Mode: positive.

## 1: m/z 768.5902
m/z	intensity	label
124.9999	82	C2H6O4P+
184.0735	1000	C5H15NO4P+
185.0768	53
765.5555	30
768.5922	113	precursor
-> ether phosphatidylcholine; PC O-36:4; C44H82NO7P; [M+H]+. Sum composition; the individual chains are not resolved. Observed at 10.5 min.

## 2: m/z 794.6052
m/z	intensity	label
86.0977	22
124.9995	73	C2H6O4P+
184.0742	1000	C5H15NO4P+
185.0777	55
790.6230	29
792.5864	25
794.6055	200	precursor
-> ether phosphatidylcholine; PC O-38:5; C46H84NO7P; [M+H]+. Sum composition; the individual chains are not resolved. Observed at 10.5 min.

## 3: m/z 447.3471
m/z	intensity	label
109.1020	57	C8H13+
119.0861	43	C9H11+
121.1007	65	C9H13+
147.1186	70
161.1308	50
165.0905	39	C10H13O2+
175.1489	41	C13H19+
189.1636	41	C14H21+
319.2612	59
387.3288	58
389.3424	42	C26H45O2+ loss of C2H2O2
403.3558	458	C27H47O2+ loss of CO2
404.3619	65
411.3277	109	C28H43O2+ loss of 2 H2O
413.3416	97
427.3558	44
429.3371	131	C28H45O3+ loss of H2O
430.3329	42
431.3554	137
432.3508	47
445.3327	117
447.3488	1000	precursor
-> The ion is C28H47O4+. (p = 0.99). Observed at 10.7 min.

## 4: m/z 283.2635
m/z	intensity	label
81.0699	330	C6H9+
83.0859	434	C6H11+
85.1007	349	C6H13+
95.0861	348	C7H11+
97.0654	240	C6H9O+
97.1012	362	C7H13+
107.0866	248	C8H11+
109.1023	355	C8H13+
111.1167	249	C8H15+
121.1020	266	C9H13+
135.1163	613	C10H15+
139.1115	434	C9H15O+
143.1068	251	C8H15O2+
149.1326	395	C11H17+
153.1275	411	C10H17O+
163.1507	289
167.1428	349	C11H19O+
177.1632	236
191.1797	254
247.2424	868	C18H31+ loss of 2 H2O
248.2461	225
265.2523	1000	C18H33O+ loss of H2O
-> The ion is C18H35O2+. (p = 1.00). Observed at 10.7 min.

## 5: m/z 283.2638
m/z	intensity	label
81.0709	485	C6H9+
83.0858	679	C6H11+
85.1007	457	C6H13+
95.0851	372	C7H11+
97.0655	353	C6H9O+
97.1022	440	C7H13+
109.1006	226	C8H13+
111.0793	258
111.1165	366	C8H15+
121.1015	547	C9H13+
125.0968	284	C8H13O+
135.1175	600	C10H15+
139.1114	416	C9H15O+
143.1069	221	C8H15O2+
149.1334	508	C11H17+
157.1227	282	C9H17O2+
163.1485	250
181.1593	379	C12H21O+
247.2429	1000	C18H31+ loss of 2 H2O
248.2451	223
265.2542	823	C18H33O+ loss of H2O
266.2566	237
-> The ion is C18H35O2+. (p = 1.00). Observed at 10.7 min.

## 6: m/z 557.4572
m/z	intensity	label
81.0711	33
95.0857	268	C7H11+
96.0878	34
97.1006	34	C7H13+
109.0994	56
119.0845	77
121.1010	40	C9H13+
131.0858	36	C10H11+
133.1009	55	C10H13+
135.1165	36	C10H15+
137.1351	34
145.1011	53	C11H13+
147.1151	38
151.1094	33
159.1178	40	C12H15+
161.1340	40
279.2301	55
449.3622	66	C28H49O4+
461.3630	34	C29H49O4+ loss of C7H12
539.4493	81	C36H59O3+ loss of H2O
555.4568	34
557.4573	1000	precursor
-> The ion is C36H61O4+. (p = 0.97). Observed at 10.9 min.

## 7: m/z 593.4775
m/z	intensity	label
81.0704	162	C6H9+
95.0860	448	C7H11+
107.0838	147
109.1012	346	C8H13+
123.1165	253	C9H15+
149.1320	165	C11H17+
173.1337	179	C13H17+
184.0748	232
277.2210	156
279.2310	1000	C18H31O2+
389.3418	173	C26H45O2+
391.1962	163
435.3486	203	C27H47O4+
461.3632	156	C29H49O4+
555.4397	185
557.4579	444	C36H61O4+ loss of 2 H2O
558.4649	177	C36H62O4+•
573.4579	293
575.4655	540	C36H63O5+ loss of H2O
576.4718	150
590.4499	254
591.4630	498
-> The ion is C36H65O6+. (p = 0.98). Observed at 10.9 min.

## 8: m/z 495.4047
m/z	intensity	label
81.0697	125	C6H9+
83.0864	177	C6H11+
95.0874	267
97.1019	159	C7H13+
121.0623	128
133.1002	296
135.1162	155	C10H15+
139.1481	141	C10H19+
161.1316	128
317.2492	341
393.3742	141	C26H49O2+
417.3876	141
431.3909	223	C29H51O2+ loss of CH2O2 + H2O
432.3942	132
441.3713	325	C30H49O2+ loss of 3 H2O
442.3792	287	C30H50O2+•
459.3857	612	C30H51O3+ loss of 2 H2O
460.3909	194
476.3849	127	C30H52O4+•
477.3924	1000	C30H53O4+ loss of H2O
478.4010	325	C30H54O4+•
495.4030	207	precursor
-> The ion is C30H55O5+. (p = 0.90). Observed at 10.9 min.

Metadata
Organism: Homo sapiens
Mass spectrometer: maXis 4G
Preparation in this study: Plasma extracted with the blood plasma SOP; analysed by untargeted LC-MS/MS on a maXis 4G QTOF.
Material: blood plasma
Clinical group: healthy
Data set: Nobel twin study blood plasma
